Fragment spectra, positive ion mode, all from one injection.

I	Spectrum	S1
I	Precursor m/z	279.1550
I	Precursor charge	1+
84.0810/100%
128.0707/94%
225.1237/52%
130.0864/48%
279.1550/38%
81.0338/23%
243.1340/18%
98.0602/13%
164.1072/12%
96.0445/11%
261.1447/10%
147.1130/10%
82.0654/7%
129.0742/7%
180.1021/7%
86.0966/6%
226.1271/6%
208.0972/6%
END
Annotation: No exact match. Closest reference: fructosyl-lysine, NC(CCCCNCC(=O)C(O)C(O)C(O)CO)C(=O)O ([M+H]+ 309.1656), shifted by -30.0106 (-CH2O). (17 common, 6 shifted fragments) That gives C11H22N2O6 ([M+H]+). The link is tentative. Eluted at 14 s.
Peak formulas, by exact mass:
279.1550 = C11H23N2O6+ precursor
261.1447 = C11H21N2O5+ loss of H2O
243.1340 = C11H19N2O4+ loss of 2 H2O
225.1237 = C11H17N2O3+ loss of 3 H2O
208.0972 = C11H14NO3+ loss of H9NO3
180.1021 = C10H14NO2+ loss of CH9NO4
164.1072 = C10H14NO+
147.1130 = C6H15N2O2+
130.0864 = C6H12NO2+
128.0707 = C6H10NO2+
98.0602 = C5H8NO+
96.0445 = C5H6NO+
86.0966 = C5H12N+
84.0810 = C5H10N+
82.0654 = C5H8N+
81.0338 = C5H5O+

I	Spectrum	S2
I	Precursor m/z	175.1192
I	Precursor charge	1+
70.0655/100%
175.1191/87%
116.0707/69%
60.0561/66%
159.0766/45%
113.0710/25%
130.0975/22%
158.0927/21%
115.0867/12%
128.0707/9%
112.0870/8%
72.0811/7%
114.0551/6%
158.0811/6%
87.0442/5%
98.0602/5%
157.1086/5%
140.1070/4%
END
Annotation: C6H14N4O2, [M+H]+: Arginine or an isomer (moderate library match). N=C(N)NCCCC(N)C(=O)O. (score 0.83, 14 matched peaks). Eluted at 16 s.
Peak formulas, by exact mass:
175.1191 = C6H15N4O2+ precursor
158.0927 = C6H12N3O2+ loss of NH3
157.1086 = C6H13N4O+ loss of H2O
130.0975 = C5H12N3O+ loss of CH3NO
116.0707 = C5H10NO2+ loss of CH5N3
115.0867 = C5H11N2O+ loss of CH4N2O
113.0710 = C5H9N2O+ loss of CH6N2O
112.0870 = C5H10N3+ loss of CH5NO2
98.0602 = C5H8NO+ loss of CH7N3O
72.0811 = C4H10N+
70.0655 = C4H8N+

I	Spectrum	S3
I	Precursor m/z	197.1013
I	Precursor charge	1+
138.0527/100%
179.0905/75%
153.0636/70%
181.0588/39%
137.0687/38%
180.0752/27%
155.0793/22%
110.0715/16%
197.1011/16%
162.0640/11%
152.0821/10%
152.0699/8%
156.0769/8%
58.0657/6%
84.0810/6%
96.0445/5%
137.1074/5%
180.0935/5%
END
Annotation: Tentative: Arginine (C6H14N4O2, [M+Na]+), C(CCNC(=N)N)C(N)C(=O)O, or a close isomer. Compound class: Organic acids and derivatives > Carboxylic acids and derivatives. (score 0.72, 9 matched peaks). Eluted at 16 s.
Peak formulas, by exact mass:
197.1011 = C6H14N4NaO2+ precursor
180.0752 = C6H11N3NaO2+ loss of NH3
179.0905 = C6H12N4NaO+ loss of H2O
156.0769 = C6H10N3O2+ loss of H4NNa
155.0793 = C5H12N2NaO2+ loss of CH2N2
138.0527 = C5H9NNaO2+ loss of CH5N3
137.0687 = C5H10N2NaO+ loss of CH4N2O
110.0715 = C5H8N3+ loss of CH6NNaO2

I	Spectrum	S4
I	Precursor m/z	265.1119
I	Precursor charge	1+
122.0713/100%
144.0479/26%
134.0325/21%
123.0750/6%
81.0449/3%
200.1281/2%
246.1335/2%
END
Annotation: The ion is C12H17N4OS+. Likely class: Diazines. Eluted at 16 s.
Peak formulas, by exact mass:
144.0479 = C6H10NOS+
122.0713 = C6H8N3+

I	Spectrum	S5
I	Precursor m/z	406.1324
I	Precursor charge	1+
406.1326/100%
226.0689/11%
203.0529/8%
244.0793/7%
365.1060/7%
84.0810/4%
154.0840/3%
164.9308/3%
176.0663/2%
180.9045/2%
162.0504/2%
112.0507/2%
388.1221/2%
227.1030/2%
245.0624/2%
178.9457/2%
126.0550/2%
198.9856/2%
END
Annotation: [M+Na]+ of C14H25NO11: Glycan Lacto-N-biose, CC(=O)NC1C(O)OC(CO)C(O)C1OC1OC(CO)C(O)C(O)C1O, or an isomer much like it. Likely class: Organooxygen compounds. Eluted at 18 s.
Peak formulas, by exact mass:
406.1326 = C14H25NNaO11+ precursor
388.1221 = C14H23NNaO10+ loss of H2O
245.0624 = C8H14NaO7+
244.0793 = C8H15NNaO6+
226.0689 = C8H13NNaO5+
203.0529 = C6H12NaO6+
198.9856 = C5H4NaO7+
154.0840 = C6H13NNaO2+
126.0550 = C6H8NO2+
84.0810 = C5H10N+
Ranked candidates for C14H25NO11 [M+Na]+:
Glycan Lacto-N-biose, CC(=O)NC1C(O)OC(CO)C(O)C1OC1OC(CO)C(O)C(O)C1O (0.20)
GlcNAcbeta1-3Galbeta, CC(=O)NC1C(OC2C(O)C(O)OC(CO)C2O)OC(CO)C(O)C1O (0.11)
Gal.beta.1-4GlcNAc, CC(=O)NC1C(O)OC(CO)C(OC2OC(CO)C(O)C(O)C2O)C1O (0.08)
CC(=O)NC1C(CO)OC(O)C(O)C1OC1OC(CO)C(O)C(O)C1O (0.07)
beta-GalNAc-(1->4)-Gal, CC(=O)NC1C(OC2C(CO)OC(O)C(O)C2O)OC(CO)C(O)C1O (0.04)
not listed (0.50)

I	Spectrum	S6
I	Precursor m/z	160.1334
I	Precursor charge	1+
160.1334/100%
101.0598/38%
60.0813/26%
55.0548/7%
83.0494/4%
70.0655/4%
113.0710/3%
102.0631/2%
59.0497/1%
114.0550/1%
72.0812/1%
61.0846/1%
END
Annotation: The ion is C8H18NO2+. Eluted at 18 s.
Peak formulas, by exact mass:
160.1334 = C8H18NO2+ precursor
101.0598 = C5H9O2+ loss of C3H9N
83.0494 = C5H7O+ loss of C3H11NO
70.0655 = C4H8N+ loss of C4H10O2
60.0813 = C3H10N+
55.0548 = C4H7+

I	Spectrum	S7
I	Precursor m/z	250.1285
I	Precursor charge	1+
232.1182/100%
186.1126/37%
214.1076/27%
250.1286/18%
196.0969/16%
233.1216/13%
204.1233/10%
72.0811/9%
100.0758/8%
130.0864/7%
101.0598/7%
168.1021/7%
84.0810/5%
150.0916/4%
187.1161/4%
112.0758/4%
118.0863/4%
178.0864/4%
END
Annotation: Ion C10H20NO6+, likely [M+H]+ of C10H19NO6; structure open. Eluted at 19 s.
Peak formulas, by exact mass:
250.1286 = C10H20NO6+ precursor
232.1182 = C10H18NO5+ loss of H2O
214.1076 = C10H16NO4+ loss of 2 H2O
204.1233 = C9H18NO4+ loss of CH2O2
196.0969 = C10H14NO3+ loss of 3 H2O
186.1126 = C9H16NO3+ loss of CH2O2 + H2O
178.0864 = C10H12NO2+ loss of H8O4
168.1021 = C9H14NO2+ loss of CH6O4
150.0916 = C9H12NO+
130.0864 = C6H12NO2+
118.0863 = C5H12NO2+
112.0758 = C6H10NO+
101.0598 = C5H9O2+
100.0758 = C5H10NO+
84.0810 = C5H10N+
72.0811 = C4H10N+
Ranked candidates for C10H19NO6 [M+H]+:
CC(C)C(NCC1(O)OCC(O)C1O)C(=O)O (in silico) (0.12)
CC(C)C(NCC(=O)C(O)C(O)CO)C(=O)O (0.08)
not listed (0.80)

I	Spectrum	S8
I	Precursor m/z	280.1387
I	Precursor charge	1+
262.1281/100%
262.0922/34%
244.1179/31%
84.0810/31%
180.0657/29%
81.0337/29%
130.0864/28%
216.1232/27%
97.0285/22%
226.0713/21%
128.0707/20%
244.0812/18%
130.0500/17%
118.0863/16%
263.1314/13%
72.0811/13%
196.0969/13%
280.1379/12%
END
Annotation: Ion C11H22NO7+, likely [M+H]+ of C11H21NO7; structure open. Likely class: Carboxylic acids and derivatives. Eluted at 19 s.
Peak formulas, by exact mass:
280.1379 = C11H22NO7+ precursor
262.1281 = C11H20NO6+ loss of H2O
244.1179 = C11H18NO5+ loss of 2 H2O
216.1232 = C10H18NO4+ loss of CH2O2 + H2O
196.0969 = C10H14NO3+ loss of CH8O4
180.0657 = C9H10NO3+
130.0864 = C6H12NO2+
130.0500 = C5H8NO3+
128.0707 = C6H10NO2+
118.0863 = C5H12NO2+
97.0285 = C5H5O2+
84.0810 = C5H10N+
81.0337 = C5H5O+
72.0811 = C4H10N+
Ranked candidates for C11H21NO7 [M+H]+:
CC(C)C(NCC(=O)C(O)C(O)C(O)CO)C(=O)O (0.14)
N-(1-Deoxy-1-fructosyl)valine, CC(C)C(NCC1(O)OC(CO)C(O)C1O)C(=O)O (0.11)
N-(1-deoxy-fructopyranos-1-yl)-valine betaine, CC(C)C(NCC1(O)OCC(O)C(O)C1O)C(=O)O (0.09)
not listed (0.66)

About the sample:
Source: Mus musculus
Acquired on: Q Exactive
Study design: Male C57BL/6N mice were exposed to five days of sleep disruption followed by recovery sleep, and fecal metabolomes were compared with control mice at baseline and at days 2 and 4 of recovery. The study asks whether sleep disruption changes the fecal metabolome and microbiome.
Run details: method: C18 UHPLC, Q Exactive, positive mode; strain: C57BL/6N; material: feces
Title: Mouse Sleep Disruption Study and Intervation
Keywords: Sleep Disruption
MassIVE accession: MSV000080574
